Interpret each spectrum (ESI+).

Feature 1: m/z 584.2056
Major, above 30% of base peak	147.0587 [C5H11N2OS+] 231.0435 325.0998 454.1424 [C15H28N5O7S2+ (loss of C6H10O3)]
Moderate, 5-30%	70.0652 [C4H8N+] 71.0605 [C3H7N2+] 77.0056 [C2H5OS+] 84.0444 [C4H6NO+] 84.0807 [C5H10N+] 85.0396 [C3H5N2O+] 110.0713 [C5H8N3+] 118.0321 [C4H8NOS+] 129.1023 [C6H13N2O+] 130.0323 [C5H8NOS+] 130.0500 [C5H8NO3+] 131.0451 [C4H7N2O3+] 149.0742 [C5H13N2OS+] 155.0815 [C7H11N2O2+] 177.0329 181.0462 185.0380 288.0641 436.1315 437.1528 [C16H29N4O6S2+ (loss of C5H9NO4)] 584.2031 [C21H38N5O10S2+ precursor]
Minor, below 5%	102.0370 [C4H8NS+] 199.0709 [C8H11N2O4+] 566.1946 [C21H36N5O9S2+ (loss of H2O)]
What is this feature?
Likely formula C21H37N5O10S2 ([M+H]+, ion C21H38N5O10S2+). Retention 2.1 min.
Structure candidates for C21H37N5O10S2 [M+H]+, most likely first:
- CC(C)(CO)C(O)C(=O)NCCC(=O)NCCSSCC(NC(=O)CCC(N)C(=O)O)C(=O)NCC(=O)O (in silico) 23%
- something else 77%

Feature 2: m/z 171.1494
Major, above 30% of base peak	72.0444 [C3H6NO+ (loss of C6H13N)] 89.0709 [C3H9N2O+ (loss of C6H10)] 171.1492 [C9H19N2O+ precursor]
Moderate, 5-30%	55.0546 [C4H7+ (loss of C5H12N2O)] 69.0699 [C5H9+ (loss of C4H10N2O)] 78.9971 79.0543 [C6H7+ (loss of C3H12N2O)] 83.0855 [C6H11+ (loss of C3H8N2O)] 88.9525 97.0076 120.0236 125.0962 [C8H13O+ (loss of CH6N2)] 130.0079 148.0184
Minor, below 5%	67.0543 72.0809 [C4H10N+ (loss of C5H9NO)] 81.0698 83.0490 84.0443 86.0965 [C5H12N+ (loss of C4H7NO)] 93.0579 93.0698 [C7H9+ (loss of C2H10N2O)] 94.0606 97.0648 [C6H9O+ (loss of C3H10N2)] 107.0855 [C8H11+ (loss of CH8N2O)] 111.0805 [C7H11O+ (loss of C2H8N2)] 125.0599 153.0910
Annotation?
Likely formula C9H18N2O ([M+H]+, ion C9H19N2O+). Retention 2.2 min.
Structure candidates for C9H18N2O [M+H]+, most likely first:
- 3-Cyclohexyl-1,1-dimethylurea, CN(C)C(=O)NC1CCCCC1 32%
- something else 68%

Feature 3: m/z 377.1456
Major, above 30% of base peak	243.0876 [C12H11N4O2+ (loss of C5H10O4)] 377.1452 [C17H21N4O6+ precursor]
Moderate, 5-30%	57.0338 [C3H5O+] 69.0336 [C4H5O+] 70.0652 72.0808 84.0808 86.0964 120.0807 172.0869 [C10H10N3+] 198.0660 [C11H8N3O+ (loss of C6H13NO5)] 216.0768 [C11H10N3O2+ (loss of C6H11NO4)]
Minor, below 5%	53.0390 [C4H5+] 56.0498 61.0286 [C2H5O2+] 71.0126 [C3H3O2+] 71.0492 [C4H7O+] 73.0286 [C3H5O2+] 75.0441 [C3H7O2+] 81.0335 [C5H5O+] 84.0444 99.0440 [C5H7O2+] 110.0714 129.1023 143.1178 200.0818 [C11H10N3O+ (loss of C6H11NO5)] 207.0795 359.1346 [C17H19N4O5+ (loss of H2O)]
Identity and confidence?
Level 3: C17H20N4O6 | [M+H]+ | Riboflavin or isomer | Cc1cc2nc3c(=O)[nH]c(=O)nc-3n(CC(O)C(O)C(O)CO)c2cc1C. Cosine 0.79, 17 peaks. Retention 2.2 min.

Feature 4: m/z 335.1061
Major, above 30% of base peak	335.1058 [C16H19N2O4S+ precursor]
Moderate, 5-30%	81.0447 [C4H5N2+] 91.0542 [C7H7+] 114.0372 [C5H8NS+] 128.0528 [C6H10NS+] 159.0916 [C10H11N2+ (loss of C6H8O4S)] 160.0426 [C6H10NO2S+ (loss of C10H9NO2)] 176.0705 [C10H10NO2+ (loss of C6H9NO2S)] 289.1005 [C15H17N2O2S+ (loss of CH2O2)]
Minor, below 5%	70.0652 [C4H8N+] 86.0059 [C3H4NS+] 86.0964 87.0264 [C4H7S+] 95.0730 98.0236 [C4H4NO2+] 99.0263 [C5H7S+] 100.0393 [C4H6NO2+] 113.0292 126.0371 [C6H8NS+] 130.0651 [C9H8N+] 173.0505 174.0583 189.0483 [C10H9N2S+ (loss of C6H10O4)] 190.0558 [C10H10N2S+•] 191.0638 [C10H11N2S+ (loss of C6H8O4)] 203.0817 [C11H11N2O2+ (loss of C5H8O2S)] 243.0953 [C14H15N2S+ (loss of C2H4O4)] 245.1106 [C14H17N2S+ (loss of C2H2O4)]
Which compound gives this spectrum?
[M+H]+ of C16H18N2O4S. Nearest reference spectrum Penicillin G, CC1(C)SC2C(NC(=O)Cc3ccccc3)C(=O)N2C1C(=O)O; the fit is partial, so an isomer is as likely. Retention 2.3 min.

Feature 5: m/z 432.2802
Major, above 30% of base peak	70.0652 86.0964 89.0597 [C4H9O2+] 133.0859 [C6H13O3+] 415.2536 [C18H39O10+ (loss of NH3)]
Moderate, 5-30%	56.0497 72.0808 84.0444 84.0807 87.0441 [C4H7O2+] 110.0711 120.0808 129.1022 177.1123 [C8H17O4+]
Minor, below 5%	55.0546 60.0446 69.0700 74.0601 76.0217 87.0998 102.0551 104.0529 116.0707 130.0863 136.0766 141.1024 221.1386 327.2021
Which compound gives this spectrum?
Composition C18H42NO10+; not identified further. Class: Organooxygen compounds. Retention 2.3 min.

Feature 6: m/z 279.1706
Major, above 30% of base peak	86.0964 [C5H12N+ (loss of C10H11NO3)]
Moderate, 5-30%	69.0700 [C5H9+] 120.0808 [C8H10N+ (loss of C7H13NO3)] 149.0233 [C8H5O3+ (loss of C7H18N2)] 166.0862 [C9H12NO2+ (loss of C6H11NO)] 219.0570 279.1702 [C15H23N2O3+ precursor]
Minor, below 5%	67.0543 70.0652 81.0699 95.0855
Which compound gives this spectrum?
Likely formula C15H22N2O3 ([M+H]+, ion C15H23N2O3+). Retention 2.3 min.
Structure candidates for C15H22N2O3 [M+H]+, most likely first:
- H-Ile-Phe, CCC(C)C(N)C(=O)NC(Cc1ccccc1)C(=O)O 17%
- H-Leu-Phe-OH, CC(C)CC(N)C(=O)NC(Cc1ccccc1)C(=O)O 6%
- something else 77%

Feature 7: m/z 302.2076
Major, above 30% of base peak	86.0964 [C5H12N+] 143.1178 [C7H15N2O+ (loss of C7H13NO3)]
Moderate, 5-30%	69.0700 [C5H9+] 132.1019 [C6H14NO2+ (loss of C8H14N2O2)] 171.1127 [C8H15N2O2+ (loss of C6H13NO2)] 189.1233 [C8H17N2O3+ (loss of C6H11NO)]
Minor, below 5%	70.0652 75.0553 [C2H7N2O+] 81.0699
Annotation?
Likely formula C14H27N3O4 ([M+H]+, ion C14H28N3O4+). Retention 2.3 min.
Structure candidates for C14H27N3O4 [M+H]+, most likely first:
- Gly-Ile-Ile, CCC(C)C(NC(=O)C(NC(=O)CN)C(C)CC)C(=O)O 17%
- Gly-Leu-Ile, CCC(C)C(NC(=O)C(CC(C)C)NC(=O)CN)C(=O)O 5%
- Gly-Ile-Leu, CCC(C)C(NC(=O)CN)C(=O)NC(CC(C)C)C(=O)O 4%
- something else 74%

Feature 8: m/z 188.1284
Major, above 30% of base peak	97.1012 [C7H13+ (loss of C2H5NO3)] 107.0856 [C8H11+ (loss of CH7NO3)] 125.0961 [C8H13O+ (loss of CH5NO2)] 164.9845 170.1176 [C9H16NO2+ (loss of H2O)]
Moderate, 5-30%	55.0546 [C4H7+ (loss of C5H11NO3)] 57.0702 [C4H9+ (loss of C5H9NO3)] 67.0544 [C5H7+ (loss of C4H11NO3)] 69.0700 [C5H9+ (loss of C4H9NO3)] 72.0808 [C4H10N+ (loss of C5H8O3)] 72.9371 79.0543 [C6H7+ (loss of C3H11NO3)] 81.0699 [C6H9+ (loss of C3H9NO3)] 83.0855 [C6H11+ (loss of C3H7NO3)] 90.9477 93.0699 [C7H9+ (loss of C2H9NO3)] 100.0755 [C5H10NO+ (loss of C4H8O2)] 113.9638 116.9633 118.0652 [C8H8N+ (loss of CH10O3)] 124.1121 [C8H14N+ (loss of CH2O2 + H2O)] 135.0805 [C9H11O+ (loss of 2 H2O + NH3)] 142.1228 [C8H16NO+ (loss of CH2O2)] 146.0600 152.1071 [C9H14NO+ (loss of 2 H2O)] 153.0908 [C9H13O2+ (loss of H2O + NH3)]
Minor, below 5%	55.0181 [C3H3O+ (loss of C6H15NO2)] 70.0401
Identity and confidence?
Likely formula C9H17NO3 ([M+H]+, ion C9H18NO3+). Retention 2.3 min.
Structure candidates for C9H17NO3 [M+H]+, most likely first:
- 9-amino-9-oxononanoic acid, NC(=O)CCCCCCCC(=O)O 52%
- 8-amino-7-oxononanoic acid, CC(N)C(=O)CCCCCC(=O)O 7%
- 8-amino-2-methyl-8-oxooctanoic acid, CC(CCCCCC(N)=O)C(=O)O 5%
- something else 36%

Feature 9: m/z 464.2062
Major, above 30% of base peak	70.0652 76.0216 [C2H6NS+] 84.0444 [C4H6NO+] 139.1118 [C9H15O+] 162.0220 [C5H8NO3S+] 179.0485 308.0911 [C10H18N3O6S+ (loss of C9H16O2)]
Moderate, 5-30%	55.0546 58.9953 67.0544 72.0809 79.0543 83.0492 [C5H7O+] 84.0808 [C5H10N+] 86.0964 [C5H12N+] 93.0699 95.0856 110.0714 116.0165 [C4H6NOS+] 120.0807 129.1021 130.0500 [C5H8NO3+] 142.0323 144.0115 177.0329 196.1158 [C11H18NS+] 233.0589 299.1423
Best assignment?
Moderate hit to 4-hydroxynonenal glutathione, CCCCCC(O)C(CC=O)SCC(NC(=O)CCC(N)C(=O)O)C(=O)NCC(=O)O; C19H33N3O8S as [M+H]+. The formula is firmer than the structure. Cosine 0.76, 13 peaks. Retention 2.3 min.

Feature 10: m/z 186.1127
Major, above 30% of base peak	140.1070 [C8H14NO+ (loss of CH2O2)] 186.1125 [C9H16NO3+ precursor]
Moderate, 5-30%	70.0288 [C3H4NO+ (loss of C6H12O2)] 72.0444 [C3H6NO+ (loss of C6H10O2)] 80.0495 [C5H6N+ (loss of C4H10O3)] 84.0444 [C4H6NO+ (loss of C5H10O2)] 84.0808 [C5H10N+ (loss of C4H6O3)] 86.0964 [C5H12N+ (loss of C4H4O3)] 112.1120 [C7H14N+ (loss of C2H2O3)] 122.0964 [C8H12N+ (loss of CH2O2 + H2O)]
Minor, below 5%	57.0338 68.0496 [C4H6N+ (loss of C5H10O3)] 69.0700 74.0237 95.0855 98.0601 [C5H8NO+ (loss of C4H8O2)]
What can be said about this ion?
Composition C9H16NO3+; not identified further. Retention 2.3 min.

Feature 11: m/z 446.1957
Major, above 30% of base peak	72.0808 [C4H10N+] 74.0601 [C3H8NO+] 76.0216 [C2H6NS+] 84.0444 [C4H6NO+] 86.0964 [C5H12N+] 139.1117 [C9H15O+] 162.0219 [C5H8NO3S+] 179.0485 233.1496 [C10H21N2O4+] 308.0909 [C10H18N3O6S+ (loss of C9H14O)]
Moderate, 5-30%	55.0546 [C4H7+] 58.9953 [C2H3S+] 70.0652 [C4H8N+] 73.0842 79.0544 [C6H7+] 83.0491 [C5H7O+] 87.0997 93.0699 [C7H9+] 116.0165 [C4H6NOS+] 130.0499 [C5H8NO3+] 142.0322 [C6H8NOS+] 144.0114 [C5H6NO2S+] 185.1649 [C10H21N2O+] 186.1685 213.1597 [C11H21N2O2+] 214.1631 [C12H24NS+] 233.0591 234.1530 [C11H24NO2S+]
Identity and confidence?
Tentative: *NC(CCC(=O)NC(CS)C(=O)NCC(=O)O)C(=O)O with * = one 9:1 acyl chain (C19H31N3O7S, [M+H]+). Retention 2.3 min.

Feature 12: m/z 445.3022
Major, above 30% of base peak	72.0808 [C4H10N+] 74.0600 [C3H8NO+] 86.0964 [C5H12N+] 185.1648 [C10H21N2O+] 233.1495 [C10H21N2O4+]
Moderate, 5-30%	56.0498 [C3H6N+] 70.0652 [C4H8N+] 132.1019 [C6H14NO2+] 187.1440 [C9H19N2O2+] 213.1596 [C11H21N2O2+] 215.1389 [C10H19N2O3+] 314.2071 [C15H28N3O4+ (loss of C6H13NO2)] 427.2911 [C21H39N4O5+ (loss of H2O)]
Minor, below 5%	55.0546 58.0654 84.0444 84.0807 173.1284 197.1286 201.1232 243.1339 [C11H19N2O4+]
Identity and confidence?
Likely formula C21H40N4O6 ([M+H]+, ion C21H41N4O6+). Retention 2.3 min.

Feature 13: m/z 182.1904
Major, above 30% of base peak	182.1902 [C12H24N+ precursor]
Moderate, 5-30%	55.0545 [C4H7+ (loss of C8H17N)] 83.0854 [C6H11+ (loss of C6H13N)] 100.1120 [C6H14N+ (loss of C6H10)]
What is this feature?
Composition C12H24N+; not identified further. Class: Organonitrogen compounds. Retention 2.3 min.

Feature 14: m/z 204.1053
Major, above 30% of base peak	58.9953 [C2H3S+ (loss of C7H15NO2)] 81.0699 [C6H9+ (loss of C3H9NO2S)] 100.1120 [C6H14N+ (loss of C3H4O2S)] 158.0997 [C8H16NS+ (loss of CH2O2)] 187.0787 [C9H15O2S+ (loss of NH3)] 204.1053 [C9H18NO2S+ precursor]
Moderate, 5-30%	55.0181 [C3H3O+ (loss of C6H15NOS)] 55.0546 [C4H7+ (loss of C5H11NO2S)] 60.0446 [C2H6NO+ (loss of C7H12OS)] 61.0109 [C2H5S+ (loss of C7H13NO2)] 73.0106 [C3H5S+ (loss of C6H13NO2)] 76.0216 [C2H6NS+ (loss of C7H12O2)] 79.0543 [C6H7+ (loss of C3H11NO2S)] 83.0855 [C6H11+ (loss of C3H7NO2S)] 86.0964 [C5H12N+ (loss of C4H6O2S)] 86.9900 [C3H3OS+ (loss of C6H15NO)] 105.0005 [C3H5O2S+ (loss of C6H13N)] 115.0576 [C6H11S+ (loss of C3H7NO2)] 116.0529 [C5H10NS+ (loss of C4H8O2)] 126.0548 [C6H8NO2+ (loss of C3H10S)] 138.0548 139.9822 141.0733 [C8H13S+ (loss of CH5NO2)] 158.1174 [C8H16NO2+ (loss of CH2S)]
Minor, below 5%	69.0334 [C4H5O+ (loss of C5H13NOS)] 74.0057 [C2H4NS+ (loss of C7H14O2)] 85.0283 [C4H5O2+ (loss of C5H13NS)] 163.0177
What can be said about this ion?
Composition C9H18NO2S+; not identified further. Retention 2.3 min.

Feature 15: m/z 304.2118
Major, above 30% of base peak	85.0284 [C4H5O2+] 113.0597 [C6H9O2+ (loss of C9H21NO3)] 304.2118 [C15H30NO5+ precursor]
Moderate, 5-30%	60.0811 [C3H10N+] 69.0336 [C4H5O+]
Minor, below 5%	55.0546 [C4H7+] 57.0338 83.0856 97.1012 103.0390 125.0962 [C8H13O+ (loss of C7H17NO4)] 144.1020 145.0496 [C6H9O4+ (loss of C9H21NO)] 227.1279 245.1380
What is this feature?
CAR 8:0;O, C15H29NO5, [M+H]+; acylcarnitine by its class-specific fragments. Retention 2.3 min.

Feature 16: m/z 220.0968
Major, above 30% of base peak	105.0699 [C8H9+ (loss of C4H5NO3)] 174.0914 [C11H12NO+ (loss of CH2O2)] 220.0968 [C12H14NO3+ precursor]
Moderate, 5-30%	68.0496 [C4H6N+ (loss of C8H8O3)] 72.0444 [C3H6NO+ (loss of C9H8O2)] 79.0543 [C6H7+ (loss of C6H7NO3)] 91.0542 [C7H7+ (loss of C5H7NO3)] 103.0543 [C8H7+ (loss of C4H7NO3)] 107.0492 [C7H7O+ (loss of C5H7NO2)] 120.0808 [C8H10N+ (loss of C4H4O3)] 129.0699 [C10H9+ (loss of C2H5NO3)] 130.0652 [C9H8N+ (loss of C3H6O3)] 131.0491 [C9H7O+ (loss of C3H7NO2)] 144.0808 [C10H10N+ (loss of C2H4O3)] 146.0964 [C10H12N+ (loss of C2H2O3)] 156.0808 [C11H10N+ (loss of CH2O2 + H2O)]
Minor, below 5%	117.0697 157.0649 176.0706 192.1013
Best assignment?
Composition C12H14NO3+; not identified further. Retention 2.3 min.

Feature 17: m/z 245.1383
Major, above 30% of base peak	55.0546 [C4H7+ (loss of C8H14O5)] 83.0855 [C6H11+ (loss of C6H10O5)] 97.1012 [C7H13+ (loss of C5H8O5)] 125.0961 [C8H13O+ (loss of C4H8O4)] 171.1016 [C9H15O3+ (loss of C3H6O2)] 189.1122 [C9H17O4+ (loss of C3H4O)] 245.1384 [C12H21O5+ precursor]
Moderate, 5-30%	55.0182 [C3H3O+ (loss of C9H18O4)] 57.0338 [C3H5O+ (loss of C9H16O4)] 67.0544 [C5H7+ (loss of C7H14O5)] 69.0336 [C4H5O+ (loss of C8H16O4)] 69.0700 [C5H9+ (loss of C7H12O5)] 72.0809 79.0543 [C6H7+ (loss of C6H14O5)] 81.0699 [C6H9+ (loss of C6H12O5)] 86.0964 93.0699 [C7H9+ (loss of C5H12O5)] 107.0855 [C8H11+ (loss of C4H10O5)] 113.0347 135.0805 [C9H11O+ (loss of C3H10O4)] 153.0908 [C9H13O2+ (loss of C3H8O3)] 227.1277 [C12H19O4+ (loss of H2O)]
Minor, below 5%	83.0491 [C5H7O+ (loss of C7H14O4)] 91.0543 [C7H7+ (loss of C5H14O5)] 109.1011 [C8H13+ (loss of C4H8O5)] 117.0698 143.1066 [C8H15O2+ (loss of C4H6O3)] 146.1174
What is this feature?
Best formula C12H20O5 as [M+H]+; not identified further. Retention 2.3 min.

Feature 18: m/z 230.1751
Major, above 30% of base peak	184.1697 [C11H22NO+ (loss of CH2O2)]
Moderate, 5-30%	60.0809 [C3H10N+ (loss of C9H14O3)] 67.0545 [C5H7+ (loss of C7H17NO3)] 68.0577 70.0651 [C4H8N+ (loss of C8H16O3)] 72.0809 [C4H10N+ (loss of C8H14O3)] 81.0698 [C6H9+ (loss of C6H15NO3)] 110.1040 127.0325 166.1590 [C11H20N+ (loss of CH2O2 + H2O)] 186.1057 230.1749 [C12H24NO3+ precursor]
Minor, below 5%	55.0545 [C4H7+ (loss of C8H17NO3)] 56.0498 57.0337 69.0702 95.0859 109.1010
Annotation?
Likely formula C12H23NO3 ([M+H]+, ion C12H24NO3+). Retention 2.4 min.

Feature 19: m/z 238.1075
Major, above 30% of base peak	120.0808 [C8H10N+ (loss of C4H6O4)] 192.1020 [C11H14NO2+ (loss of CH2O2)]
Moderate, 5-30%	196.0607 [C9H10NO4+ (loss of C3H6)] 215.0095 215.0596 238.1109
Minor, below 5%	56.9650 69.0700 81.0700 88.0215 91.0543 94.0732 166.0863 178.0156
Identity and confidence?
Likely formula C12H15NO4 ([M+H]+, ion C12H16NO4+). Retention 2.4 min.
Structure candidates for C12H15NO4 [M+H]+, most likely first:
- N-lactoyl-phenylalanine, CC(O)C(=O)NC(Cc1ccccc1)C(=O)O 27%
- something else 73%

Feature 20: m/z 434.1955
Major, above 30% of base peak	76.0216 [C2H6NS+] 159.0838 [C8H15OS+] 179.0484 287.1424 [C13H23N2O3S+ (loss of C5H9NO4)]
Moderate, 5-30%	58.9953 [C2H3S+] 67.0544 [C5H7+] 71.0856 [C5H11+] 84.0444 [C4H6NO+] 89.0055 [C3H5OS+] 97.1012 [C7H13+] 99.0805 [C6H11O+] 109.1012 [C8H13+] 116.0164 [C4H6NOS+] 127.1117 [C8H15O+] 129.0658 [C5H9N2O2+] 130.0499 [C5H8NO3+] 144.0114 [C5H6NO2S+] 162.0219 [C5H8NO3S+] 184.1157 [C10H18NS+] 202.1260 [C10H20NOS+] 233.0590 305.1529 [C13H25N2O4S+ (loss of C5H7NO3)] 359.1632 [C16H27N2O5S+ (loss of C2H5NO2)] 434.1939 [C18H32N3O7S+ precursor]
Minor, below 5%	55.0546 [C4H7+] 57.0338 [C3H5O+] 126.1277 [C8H16N+] 142.0322 [C6H8NOS+]
Which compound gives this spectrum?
Likely formula C18H31N3O7S ([M+H]+, ion C18H32N3O7S+). Retention 2.4 min.
Structure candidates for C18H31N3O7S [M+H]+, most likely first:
- CCCCCC(=O)CCSCC(NC(=O)CCC(N)C(=O)O)C(=O)NCC(=O)O (in silico) 21%
- something else 79%

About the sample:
Mass spectrometer: Q Exactive
Preparation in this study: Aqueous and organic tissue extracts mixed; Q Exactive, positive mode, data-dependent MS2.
Sample: run type: pooled QC; method: Q Exactive, positive mode, ddMS2
Dataset: Mice GIMap Oesophagus Positive
Accession: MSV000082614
